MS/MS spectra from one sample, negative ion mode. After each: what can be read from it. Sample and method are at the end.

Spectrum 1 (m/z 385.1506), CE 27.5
69.065:3,85.066:9 "C5H9O-",87.045:14 "C4H7O2-",97.029:3,109.066:2,111.045:14 "C6H7O2-",123.082:4,153.056:100 "C8H9O3-",154.059:4,177.056:6 "C10H9O3-",179.108:10 "C11H15O2-",219.066:2,223.098:80 "C12H15O4-",224.101:6,297.098:9 "C14H17O7- loss of C4H8O2",385.151:6 "precursor"
Assignment: C18H25O9-; most likely C18H26O9 as [M-H]-. No structure assigned.
Chance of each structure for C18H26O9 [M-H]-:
10% CCCC(=O)c1c(O)c(C)c(O)c(C)c1OC1OC(CO)C(O)C(O)C1O
90% other

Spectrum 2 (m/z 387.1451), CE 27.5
95.050:3,108.022:8,111.045:9 "C6H7O2-",123.082:4,139.040:7 "C7H7O3-",162.032:5,165.092:18 "C10H13O2-",177.056:9 "C10H9O3-",191.071:4,207.066:4 "C11H11O4-",209.082:100 "C11H13O4-",210.085:6,219.066:18 "C12H11O4-",223.097:3,233.082:14 "C13H13O4-",245.082:5 "C14H13O4-",246.089:4,263.092:3,327.088:11 "C18H15O6- loss of C3H8O",328.094:6,342.110:3,343.119:23 "C19H19O6- loss of C2H4O",344.123:3,354.112:3,357.134:30 "C20H21O6- loss of CH2O",358.139:4,369.134:14 "C21H21O6- loss of H2O",387.144:55 "precursor"
Assignment: C21H23O7-; most likely C21H24O7 as [M-H]-. No structure assigned.

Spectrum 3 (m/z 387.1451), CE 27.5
59.014:3,67.019:3,87.045:2,91.019:4,108.022:2,109.030:11 "C6H5O2-",111.045:50 "C6H7O2-",113.097:6 "C7H13O-",125.061:4 "C7H9O2-",135.009:3,135.082:21 "C9H11O-",161.061:10 "C10H9O2-",179.071:87 "C10H11O3-",180.075:5,181.087:28 "C10H13O3-",205.051:4 "C11H9O4-",216.080:4,231.103:19 "C14H15O3-",275.128:2,313.109:2,343.156:9 "C20H23O5- loss of CO2",387.145:100 "precursor"
Assignment: C21H23O7-; most likely C21H24O7 as [M-H]-. No structure assigned.

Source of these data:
Species named by the depositors: Callistemon rigidus
Acquired on: Q Exactive
Study: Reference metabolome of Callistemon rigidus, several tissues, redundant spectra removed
